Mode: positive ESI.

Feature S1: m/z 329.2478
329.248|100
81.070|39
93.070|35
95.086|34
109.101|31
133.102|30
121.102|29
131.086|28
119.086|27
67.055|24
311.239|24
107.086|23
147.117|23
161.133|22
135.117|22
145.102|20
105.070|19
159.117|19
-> Ion formula C22H33O2+; adduct and structure open. Class: Fatty Acyls. Elutes at 336 s.
Fragment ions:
329.248 C22H33O2+ (precursor)
161.133 C12H17+
159.117 C12H15+
147.117 C11H15+
145.102 C11H13+
135.117 C10H15+
133.102 C10H13+
131.086 C10H11+
121.102 C9H13+
119.086 C9H11+
109.101 C8H13+
107.086 C8H11+
105.070 C8H9+
95.086 C7H11+
93.070 C7H9+
81.070 C6H9+
67.055 C5H7+

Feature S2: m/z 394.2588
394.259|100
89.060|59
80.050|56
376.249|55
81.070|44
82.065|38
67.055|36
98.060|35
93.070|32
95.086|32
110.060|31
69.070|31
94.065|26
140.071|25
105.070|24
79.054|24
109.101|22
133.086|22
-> Ion formula C22H36NO5+; adduct and structure open. Elutes at 339 s.
Fragment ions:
394.259 C22H36NO5+ (precursor)
376.249 C22H34NO4+ (loss of H2O)
140.071 C7H10NO2+
110.060 C6H8NO+
109.101 C8H13+
105.070 C8H9+
98.060 C5H8NO+
95.086 C7H11+
94.065 C6H8N+
93.070 C7H9+
82.065 C5H8N+
81.070 C6H9+
80.050 C5H6N+
79.054 C6H7+
69.070 C5H9+
67.055 C5H7+

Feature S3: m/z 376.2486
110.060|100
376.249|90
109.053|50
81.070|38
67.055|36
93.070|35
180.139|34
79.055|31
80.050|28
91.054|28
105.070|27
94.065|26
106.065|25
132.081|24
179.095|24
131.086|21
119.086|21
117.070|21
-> Ion formula C22H34NO4+; adduct and structure open. Elutes at 338 s.
Fragment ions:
376.249 C22H34NO4+ (precursor)
180.139 C11H18NO+
179.095 C10H13NO2+•
132.081 C9H10N+
131.086 C10H11+
119.086 C9H11+
117.070 C9H9+
110.060 C6H8NO+
109.053 C6H7NO+•
106.065 C7H8N+
105.070 C8H9+
94.065 C6H8N+
93.070 C7H9+
91.054 C7H7+
81.070 C6H9+
80.050 C5H6N+
79.055 C6H7+
67.055 C5H7+

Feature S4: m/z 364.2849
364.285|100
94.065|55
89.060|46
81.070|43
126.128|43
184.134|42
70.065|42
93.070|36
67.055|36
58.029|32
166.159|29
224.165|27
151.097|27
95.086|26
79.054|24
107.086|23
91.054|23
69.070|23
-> Ion formula C22H38NO3+; adduct and structure open. Elutes at 342 s.
Fragment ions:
364.285 C22H38NO3+ (precursor)
224.165 C13H22NO2+
184.134 C10H18NO2+
166.159 C11H20N+
126.128 C8H16N+
107.086 C8H11+
95.086 C7H11+
94.065 C6H8N+
93.070 C7H9+
91.054 C7H7+
81.070 C6H9+
79.054 C6H7+
70.065 C4H8N+
69.070 C5H9+
67.055 C5H7+
58.029 C2H4NO+

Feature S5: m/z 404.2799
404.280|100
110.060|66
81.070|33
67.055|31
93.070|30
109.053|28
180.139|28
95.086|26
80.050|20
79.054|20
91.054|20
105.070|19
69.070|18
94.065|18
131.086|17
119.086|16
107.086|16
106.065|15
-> Ion formula C24H38NO4+; adduct and structure open. Elutes at 345 s.
Fragment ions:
404.280 C24H38NO4+ (precursor)
180.139 C11H18NO+
131.086 C10H11+
119.086 C9H11+
110.060 C6H8NO+
109.053 C6H7NO+•
107.086 C8H11+
106.065 C7H8N+
105.070 C8H9+
95.086 C7H11+
94.065 C6H8N+
93.070 C7H9+
91.054 C7H7+
81.070 C6H9+
80.050 C5H6N+
79.054 C6H7+
69.070 C5H9+
67.055 C5H7+

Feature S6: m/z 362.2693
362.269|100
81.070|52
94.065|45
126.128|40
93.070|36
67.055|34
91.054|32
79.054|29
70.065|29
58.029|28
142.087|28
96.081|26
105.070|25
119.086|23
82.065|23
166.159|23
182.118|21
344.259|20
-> Ion formula C22H36NO3+; adduct and structure open. Elutes at 337 s.
Fragment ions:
362.269 C22H36NO3+ (precursor)
344.259 C22H34NO2+ (loss of H2O)
182.118 C10H16NO2+
166.159 C11H20N+
142.087 C7H12NO2+
126.128 C8H16N+
119.086 C9H11+
105.070 C8H9+
96.081 C6H10N+
94.065 C6H8N+
93.070 C7H9+
91.054 C7H7+
82.065 C5H8N+
81.070 C6H9+
79.054 C6H7+
70.065 C4H8N+
67.055 C5H7+
58.029 C2H4NO+

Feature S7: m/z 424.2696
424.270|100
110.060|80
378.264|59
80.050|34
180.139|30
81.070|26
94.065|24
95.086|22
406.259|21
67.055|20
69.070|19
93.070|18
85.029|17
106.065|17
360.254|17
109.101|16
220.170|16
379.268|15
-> Ion formula probably C23H38NO6+. Elutes at 342 s.
Fragment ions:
424.270 C23H38NO6+ (precursor)
406.259 C23H36NO5+ (loss of H2O)
378.264 C22H36NO4+ (loss of CH2O2)
360.254 C22H34NO3+ (loss of CH2O2 + H2O)
220.170 C14H22NO+
180.139 C11H18NO+
110.060 C6H8NO+
109.101 C8H13+
106.065 C7H8N+
95.086 C7H11+
94.065 C6H8N+
93.070 C7H9+
85.029 C4H5O2+
81.070 C6H9+
80.050 C5H6N+
69.070 C5H9+
67.055 C5H7+

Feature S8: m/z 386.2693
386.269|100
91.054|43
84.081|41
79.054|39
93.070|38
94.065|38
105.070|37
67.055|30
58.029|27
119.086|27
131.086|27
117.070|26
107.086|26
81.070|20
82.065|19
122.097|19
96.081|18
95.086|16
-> Ion formula C24H36NO3+; adduct and structure open. Elutes at 336 s.
Fragment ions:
386.269 C24H36NO3+ (precursor)
131.086 C10H11+
122.097 C8H12N+
119.086 C9H11+
117.070 C9H9+
107.086 C8H11+
105.070 C8H9+
96.081 C6H10N+
95.086 C7H11+
94.065 C6H8N+
93.070 C7H9+
91.054 C7H7+
84.081 C5H10N+
82.065 C5H8N+
81.070 C6H9+
79.054 C6H7+
67.055 C5H7+
58.029 C2H4NO+

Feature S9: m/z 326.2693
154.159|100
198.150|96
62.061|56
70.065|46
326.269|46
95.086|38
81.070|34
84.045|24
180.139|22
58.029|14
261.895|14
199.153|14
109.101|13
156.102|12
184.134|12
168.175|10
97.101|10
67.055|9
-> Formula only (level 4): C19H35NO3, [M+H]+. Elutes at 343 s.
Fragment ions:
326.269 C19H36NO3+ (precursor)
198.150 C11H20NO2+
184.134 C10H18NO2+
180.139 C11H18NO+
168.175 C11H22N+
156.102 C8H14NO2+
154.159 C10H20N+
109.101 C8H13+
97.101 C7H13+
95.086 C7H11+
84.045 C4H6NO+
81.070 C6H9+
70.065 C4H8N+
67.055 C5H7+
62.061 C2H8NO+
58.029 C2H4NO+

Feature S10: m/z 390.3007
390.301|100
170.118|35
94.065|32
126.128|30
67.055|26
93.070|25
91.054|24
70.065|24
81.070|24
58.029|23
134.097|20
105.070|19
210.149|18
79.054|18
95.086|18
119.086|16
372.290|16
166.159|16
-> Ion formula C24H40NO3+; adduct and structure open. Elutes at 345 s.
Fragment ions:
390.301 C24H40NO3+ (precursor)
372.290 C24H38NO2+ (loss of H2O)
210.149 C12H20NO2+
170.118 C9H16NO2+
166.159 C11H20N+
134.097 C9H12N+
126.128 C8H16N+
119.086 C9H11+
105.070 C8H9+
95.086 C7H11+
94.065 C6H8N+
93.070 C7H9+
91.054 C7H7+
81.070 C6H9+
79.054 C6H7+
70.065 C4H8N+
67.055 C5H7+
58.029 C2H4NO+

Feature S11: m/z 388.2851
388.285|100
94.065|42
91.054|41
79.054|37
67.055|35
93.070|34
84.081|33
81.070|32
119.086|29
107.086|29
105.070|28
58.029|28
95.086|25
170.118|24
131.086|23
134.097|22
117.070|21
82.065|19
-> Ion formula C24H38NO3+; adduct and structure open. Elutes at 339 s.
Fragment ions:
388.285 C24H38NO3+ (precursor)
170.118 C9H16NO2+
134.097 C9H12N+
131.086 C10H11+
119.086 C9H11+
117.070 C9H9+
107.086 C8H11+
105.070 C8H9+
95.086 C7H11+
94.065 C6H8N+
93.070 C7H9+
91.054 C7H7+
84.081 C5H10N+
82.065 C5H8N+
81.070 C6H9+
79.054 C6H7+
67.055 C5H7+
58.029 C2H4NO+

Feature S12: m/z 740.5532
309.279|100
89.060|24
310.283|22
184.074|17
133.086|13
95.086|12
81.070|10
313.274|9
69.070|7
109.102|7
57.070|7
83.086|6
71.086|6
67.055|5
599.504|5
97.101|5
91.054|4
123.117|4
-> Ion C38H78NO12+, likely [M+NH4]+ of C38H74O12; structure open. Elutes at 346 s.
Fragment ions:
313.274 C19H37O3+
309.279 C20H37O2+
184.074 C9H12O4+•
133.086 C6H13O3+
109.102 C8H13+
97.101 C7H13+
95.086 C7H11+
91.054 C7H7+
89.060 C4H9O2+
83.086 C6H11+
81.070 C6H9+
71.086 C5H11+
69.070 C5H9+
67.055 C5H7+
57.070 C4H9+
Possible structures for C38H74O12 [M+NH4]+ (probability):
19% CCCCCCCCC=CCCCCCCCC(=O)OCCOCCOCCOCCOCCOCCOCCOCCOCCOCCO (in silico)
81% something else

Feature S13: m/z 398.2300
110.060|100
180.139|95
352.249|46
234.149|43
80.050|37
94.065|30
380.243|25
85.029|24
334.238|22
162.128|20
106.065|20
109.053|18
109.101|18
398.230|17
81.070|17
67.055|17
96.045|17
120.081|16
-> Ion formula C22H33NNaO4+; adduct and structure open. This ion alone may not settle the call. Elutes at 339 s.
Fragment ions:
398.230 C22H33NNaO4+ (precursor)
334.238 C20H32NO3+ (loss of C2HNaO)
234.149 C14H20NO2+
180.139 C11H18NO+
162.128 C11H16N+
120.081 C8H10N+
110.060 C6H8NO+
109.101 C8H13+
109.053 C6H7NO+•
106.065 C7H8N+
96.045 C5H6NO+
94.065 C6H8N+
85.029 C4H5O2+
81.070 C6H9+
80.050 C5H6N+
67.055 C5H7+

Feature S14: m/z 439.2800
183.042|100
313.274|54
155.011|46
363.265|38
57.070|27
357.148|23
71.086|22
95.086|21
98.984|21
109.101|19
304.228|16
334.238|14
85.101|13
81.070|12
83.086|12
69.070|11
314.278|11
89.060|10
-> Ion C21H44O7P+, likely [M+H]+ of C21H43O7P; structure open. Class: Glycerophospholipids. Elutes at 340 s.
Fragment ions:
313.274 C19H37O3+
183.042 C5H12O5P+
155.011 C3H8O5P+
109.101 C8H13+
98.984 H4O4P+
95.086 C7H11+
89.060 C4H9O2+
85.101 C6H13+
83.086 C6H11+
81.070 C6H9+
71.086 C5H11+
69.070 C5H9+
57.070 C4H9+
Possible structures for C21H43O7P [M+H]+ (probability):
48% CCCCCCCCCCCCCCCC(=O)OCC(O)COP(=O)(O)OCC
10% CCCCCCCCCCCCCCCC(=O)OCC(O)COP(=O)(OC)OC
42% something else

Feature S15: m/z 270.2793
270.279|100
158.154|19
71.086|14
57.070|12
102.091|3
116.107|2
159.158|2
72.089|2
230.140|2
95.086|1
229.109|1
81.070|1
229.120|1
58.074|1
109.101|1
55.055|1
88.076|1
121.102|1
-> Ion C17H36NO+, likely [M+H]+ of C17H35NO; structure open. Elutes at 341 s.
Fragment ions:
270.279 C17H36NO+ (precursor)
158.154 C9H20NO+
116.107 C6H14NO+
102.091 C5H12NO+
95.086 C7H11+
71.086 C5H11+
57.070 C4H9+
Possible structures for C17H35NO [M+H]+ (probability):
28% N,N-bis(2-ethylhexyl)formamide, CCCCC(CC)CN(C=O)CC(CC)CCCC
6% N,N-dioctylformamide, CCCCCCCCN(C=O)CCCCCCCC
4% N-octylnonanamide, CCCCCCCCNC(=O)CCCCCCCC
62% something else

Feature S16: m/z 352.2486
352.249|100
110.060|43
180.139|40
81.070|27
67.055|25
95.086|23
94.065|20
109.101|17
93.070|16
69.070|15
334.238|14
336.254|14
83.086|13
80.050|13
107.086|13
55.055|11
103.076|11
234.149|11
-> Ion formula C20H34NO4+; adduct and structure open. Elutes at 340 s.
Fragment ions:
352.249 C20H34NO4+ (precursor)
334.238 C20H32NO3+ (loss of H2O)
234.149 C14H20NO2+
180.139 C11H18NO+
110.060 C6H8NO+
109.101 C8H13+
107.086 C8H11+
103.076 C5H11O2+
95.086 C7H11+
94.065 C6H8N+
93.070 C7H9+
83.086 C6H11+
81.070 C6H9+
80.050 C5H6N+
69.070 C5H9+
67.055 C5H7+
55.055 C4H7+

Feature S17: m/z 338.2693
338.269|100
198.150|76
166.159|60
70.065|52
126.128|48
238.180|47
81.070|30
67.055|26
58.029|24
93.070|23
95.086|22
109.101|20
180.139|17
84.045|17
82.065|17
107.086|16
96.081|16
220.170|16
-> Ion formula C20H36NO3+; adduct and structure open. Elutes at 340 s.
Fragment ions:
338.269 C20H36NO3+ (precursor)
238.180 C14H24NO2+
220.170 C14H22NO+
198.150 C11H20NO2+
180.139 C11H18NO+
166.159 C11H20N+
126.128 C8H16N+
109.101 C8H13+
107.086 C8H11+
96.081 C6H10N+
95.086 C7H11+
93.070 C7H9+
84.045 C4H6NO+
82.065 C5H8N+
81.070 C6H9+
70.065 C4H8N+
67.055 C5H7+
58.029 C2H4NO+

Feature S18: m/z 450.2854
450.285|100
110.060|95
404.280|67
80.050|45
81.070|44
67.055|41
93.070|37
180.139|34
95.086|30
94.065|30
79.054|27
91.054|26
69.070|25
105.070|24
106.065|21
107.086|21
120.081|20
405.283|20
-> Ion formula C25H40NO6+; adduct and structure open. Elutes at 344 s.
Fragment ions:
450.285 C25H40NO6+ (precursor)
404.280 C24H38NO4+ (loss of CH2O2)
180.139 C11H18NO+
120.081 C8H10N+
110.060 C6H8NO+
107.086 C8H11+
106.065 C7H8N+
105.070 C8H9+
95.086 C7H11+
94.065 C6H8N+
93.070 C7H9+
91.054 C7H7+
81.070 C6H9+
80.050 C5H6N+
79.054 C6H7+
69.070 C5H9+
67.055 C5H7+

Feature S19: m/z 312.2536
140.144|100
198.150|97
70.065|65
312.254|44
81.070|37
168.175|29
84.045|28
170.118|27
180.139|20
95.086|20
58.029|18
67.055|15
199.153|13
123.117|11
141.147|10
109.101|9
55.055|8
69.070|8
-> Ion formula probably C18H34NO3+. Elutes at 338 s.
Fragment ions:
312.254 C18H34NO3+ (precursor)
198.150 C11H20NO2+
180.139 C11H18NO+
170.118 C9H16NO2+
168.175 C11H22N+
140.144 C9H18N+
123.117 C9H15+
109.101 C8H13+
95.086 C7H11+
84.045 C4H6NO+
81.070 C6H9+
70.065 C4H8N+
69.070 C5H9+
67.055 C5H7+
58.029 C2H4NO+
55.055 C4H7+

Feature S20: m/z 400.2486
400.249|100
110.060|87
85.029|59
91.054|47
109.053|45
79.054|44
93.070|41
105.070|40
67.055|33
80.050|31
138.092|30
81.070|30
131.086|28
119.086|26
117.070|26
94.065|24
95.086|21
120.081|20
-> Ion C24H34NO4+; neutral C24H33NO4, RDBE 9; structure open. Elutes at 336 s.
Fragment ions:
400.249 C24H34NO4+ (precursor)
138.092 C8H12NO+
131.086 C10H11+
120.081 C8H10N+
119.086 C9H11+
117.070 C9H9+
110.060 C6H8NO+
109.053 C6H7NO+•
105.070 C8H9+
95.086 C7H11+
94.065 C6H8N+
93.070 C7H9+
91.054 C7H7+
85.029 C4H5O2+
81.070 C6H9+
80.050 C5H6N+
79.054 C6H7+
67.055 C5H7+

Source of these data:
Species: Mus musculus
Instrument: Q Exactive
Study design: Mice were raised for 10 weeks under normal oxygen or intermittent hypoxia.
Material: pulmonary artery
Data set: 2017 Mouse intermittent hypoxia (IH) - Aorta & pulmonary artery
